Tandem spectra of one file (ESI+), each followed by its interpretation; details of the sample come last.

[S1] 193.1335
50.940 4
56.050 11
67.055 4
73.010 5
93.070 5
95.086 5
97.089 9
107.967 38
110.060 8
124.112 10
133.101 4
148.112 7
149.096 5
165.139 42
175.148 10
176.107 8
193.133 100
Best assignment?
Ion formula C11H17N2O+; adduct and structure open. tR 31 s. Energy setting: 35.
Peak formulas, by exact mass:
  m/z 56.050 C3H6N+
  m/z 67.055 C5H7+
  m/z 93.070 C7H9+
  m/z 95.086 C7H11+ loss of C4H6N2O
  m/z 110.060 C6H8NO+ loss of C5H9N
  m/z 124.112 C8H14N+ loss of C3H3NO
  m/z 133.101 C10H13+ loss of CH4N2O
  m/z 148.112 C10H14N+ loss of CH3NO
  m/z 149.096 C10H13O+ loss of CH4N2
  m/z 165.139 C10H17N2+ loss of CO
  m/z 176.107 C11H14NO+ loss of NH3
  m/z 193.133 C11H17N2O+ (precursor)

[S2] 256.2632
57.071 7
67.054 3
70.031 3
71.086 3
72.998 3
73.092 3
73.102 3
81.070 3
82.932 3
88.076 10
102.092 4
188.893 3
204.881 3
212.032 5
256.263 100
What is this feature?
Ion formula C16H34NO+; adduct and structure open. tR 69 s. Energy setting: 35.
Chance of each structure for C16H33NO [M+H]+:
  4-Dodecylmorpholine, CCCCCCCCCCCCN1CCOCC1 (0.31)
  Palmitamide, CCCCCCCCCCCCCCCC(N)=O (0.04)
  none of these (0.65)
Peak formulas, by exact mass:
  m/z 57.071 C4H9+
  m/z 67.054 C5H7+
  m/z 71.086 C5H11+
  m/z 73.102 C5H13+
  m/z 81.070 C6H9+
  m/z 88.076 C4H10NO+
  m/z 102.092 C5H12NO+
  m/z 256.263 C16H34NO+ (precursor)

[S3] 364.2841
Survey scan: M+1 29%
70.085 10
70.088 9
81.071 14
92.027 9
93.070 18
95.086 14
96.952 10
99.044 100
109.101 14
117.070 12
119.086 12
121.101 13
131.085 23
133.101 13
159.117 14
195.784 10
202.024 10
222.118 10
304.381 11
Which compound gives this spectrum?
Tentative composition C22H38NO3+. tR 81 s. Energy setting: 35.
Peak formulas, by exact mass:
  m/z 81.071 C6H9+
  m/z 93.070 C7H9+
  m/z 95.086 C7H11+
  m/z 99.044 C5H7O2+
  m/z 109.101 C8H13+
  m/z 117.070 C9H9+
  m/z 119.086 C9H11+
  m/z 121.101 C9H13+
  m/z 131.085 C10H11+
  m/z 133.101 C10H13+
  m/z 159.117 C12H15+

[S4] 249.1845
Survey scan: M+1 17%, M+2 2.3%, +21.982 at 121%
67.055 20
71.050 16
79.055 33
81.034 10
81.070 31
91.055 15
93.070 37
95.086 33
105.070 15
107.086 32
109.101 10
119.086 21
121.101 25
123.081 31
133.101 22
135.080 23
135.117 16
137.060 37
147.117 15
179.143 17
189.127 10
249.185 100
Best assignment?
Ion formula C16H25O2+; adduct and structure open. tR 87 s. Energy setting: 35.
Peak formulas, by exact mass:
  m/z 67.055 C5H7+
  m/z 71.050 C4H7O+
  m/z 79.055 C6H7+
  m/z 81.034 C5H5O+
  m/z 81.070 C6H9+
  m/z 91.055 C7H7+
  m/z 93.070 C7H9+
  m/z 95.086 C7H11+
  m/z 105.070 C8H9+
  m/z 107.086 C8H11+
  m/z 109.101 C8H13+
  m/z 119.086 C9H11+
  m/z 121.101 C9H13+
  m/z 123.081 C8H11O+
  m/z 133.101 C10H13+
  m/z 135.080 C9H11O+
  m/z 135.117 C10H15+
  m/z 137.060 C8H9O2+
  m/z 147.117 C11H15+
  m/z 179.143 C12H19O+ loss of C4H6O
  m/z 189.127 C13H17O+ loss of C3H8O
  m/z 249.185 C16H25O2+ (precursor)

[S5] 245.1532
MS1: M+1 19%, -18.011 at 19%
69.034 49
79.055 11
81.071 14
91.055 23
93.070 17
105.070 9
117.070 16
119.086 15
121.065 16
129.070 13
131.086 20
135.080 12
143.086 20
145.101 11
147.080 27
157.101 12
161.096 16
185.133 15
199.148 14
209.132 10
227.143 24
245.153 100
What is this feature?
Ion formula C16H21O2+; adduct and structure open. tR 88 s. Energy setting: 35.
Peak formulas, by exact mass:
  m/z 69.034 C4H5O+
  m/z 79.055 C6H7+
  m/z 81.071 C6H9+
  m/z 91.055 C7H7+
  m/z 93.070 C7H9+
  m/z 105.070 C8H9+
  m/z 117.070 C9H9+
  m/z 119.086 C9H11+
  m/z 121.065 C8H9O+
  m/z 129.070 C10H9+
  m/z 131.086 C10H11+
  m/z 135.080 C9H11O+
  m/z 143.086 C11H11+
  m/z 145.101 C11H13+
  m/z 147.080 C10H11O+ loss of C6H10O
  m/z 157.101 C12H13+ loss of C4H8O2
  m/z 161.096 C11H13O+ loss of C5H8O
  m/z 185.133 C14H17+ loss of C2H4O2
  m/z 199.148 C15H19+ loss of CH2O2
  m/z 209.132 C16H17+ loss of 2 H2O
  m/z 227.143 C16H19O+ loss of H2O
  m/z 245.153 C16H21O2+ (precursor)

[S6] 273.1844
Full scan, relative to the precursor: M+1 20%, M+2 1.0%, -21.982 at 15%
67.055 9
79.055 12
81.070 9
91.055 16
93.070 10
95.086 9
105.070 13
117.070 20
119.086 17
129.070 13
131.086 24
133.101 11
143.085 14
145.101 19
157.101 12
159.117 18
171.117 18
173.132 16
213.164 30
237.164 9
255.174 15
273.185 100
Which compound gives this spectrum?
Ion formula C18H25O2+; adduct and structure open. tR 92 s. Energy setting: 35.
Peak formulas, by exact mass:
  m/z 67.055 C5H7+
  m/z 79.055 C6H7+
  m/z 81.070 C6H9+
  m/z 91.055 C7H7+
  m/z 93.070 C7H9+
  m/z 95.086 C7H11+
  m/z 105.070 C8H9+
  m/z 117.070 C9H9+
  m/z 119.086 C9H11+
  m/z 129.070 C10H9+
  m/z 131.086 C10H11+
  m/z 133.101 C10H13+
  m/z 143.085 C11H11+
  m/z 145.101 C11H13+
  m/z 157.101 C12H13+
  m/z 159.117 C12H15+
  m/z 171.117 C13H15+
  m/z 173.132 C13H17+
  m/z 213.164 C16H21+ loss of C2H4O2
  m/z 237.164 C18H21+ loss of 2 H2O
  m/z 255.174 C18H23O+ loss of H2O
  m/z 273.185 C18H25O2+ (precursor)

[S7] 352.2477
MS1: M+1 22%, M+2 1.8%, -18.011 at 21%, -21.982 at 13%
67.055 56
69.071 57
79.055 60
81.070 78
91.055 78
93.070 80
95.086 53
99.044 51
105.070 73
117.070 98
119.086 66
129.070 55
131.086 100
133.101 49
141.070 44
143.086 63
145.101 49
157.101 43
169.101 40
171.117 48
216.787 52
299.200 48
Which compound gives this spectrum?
Likely formula C20H30O4 ([M+NH4]+, ion C20H34NO4+). tR 92 s. Energy setting: 35.
Peak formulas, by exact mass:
  m/z 67.055 C5H7+
  m/z 69.071 C5H9+
  m/z 79.055 C6H7+
  m/z 81.070 C6H9+
  m/z 91.055 C7H7+
  m/z 93.070 C7H9+
  m/z 95.086 C7H11+
  m/z 99.044 C5H7O2+
  m/z 105.070 C8H9+
  m/z 117.070 C9H9+
  m/z 119.086 C9H11+
  m/z 129.070 C10H9+
  m/z 131.086 C10H11+
  m/z 133.101 C10H13+
  m/z 141.070 C11H9+
  m/z 143.086 C11H11+
  m/z 145.101 C11H13+
  m/z 157.101 C12H13+
  m/z 169.101 C13H13+
  m/z 171.117 C13H15+

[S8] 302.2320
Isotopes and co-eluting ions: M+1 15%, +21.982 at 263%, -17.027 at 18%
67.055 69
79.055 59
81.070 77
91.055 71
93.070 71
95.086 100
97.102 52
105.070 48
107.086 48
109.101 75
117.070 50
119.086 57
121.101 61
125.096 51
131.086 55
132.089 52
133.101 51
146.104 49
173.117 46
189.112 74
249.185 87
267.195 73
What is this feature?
Ion formula C16H32NO4+; adduct and structure open. tR 92 s. Energy setting: 35.
Peak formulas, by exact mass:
  m/z 67.055 C5H7+
  m/z 79.055 C6H7+
  m/z 81.070 C6H9+
  m/z 91.055 C7H7+
  m/z 93.070 C7H9+
  m/z 95.086 C7H11+
  m/z 97.102 C7H13+
  m/z 105.070 C8H9+
  m/z 107.086 C8H11+
  m/z 109.101 C8H13+
  m/z 117.070 C9H9+
  m/z 119.086 C9H11+
  m/z 121.101 C9H13+
  m/z 125.096 C8H13O+
  m/z 131.086 C10H11+
  m/z 133.101 C10H13+
  m/z 173.117 C9H17O3+
  m/z 189.112 C9H17O4+
  m/z 267.195 C16H27O3+ loss of H2O + NH3

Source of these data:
Instrument: Q Exactive
Method: HILIC positive mode DDA
Material: marine particulate matter on filter
Latitude and longitude as deposited: 48.15 N, 123.01 W
Setting: Puget Sound seawater, 8 m depth, summer
Treatment: 13C7,15N-labelled homarine
Time: 48 hours
Dose: 90 nM
Dataset: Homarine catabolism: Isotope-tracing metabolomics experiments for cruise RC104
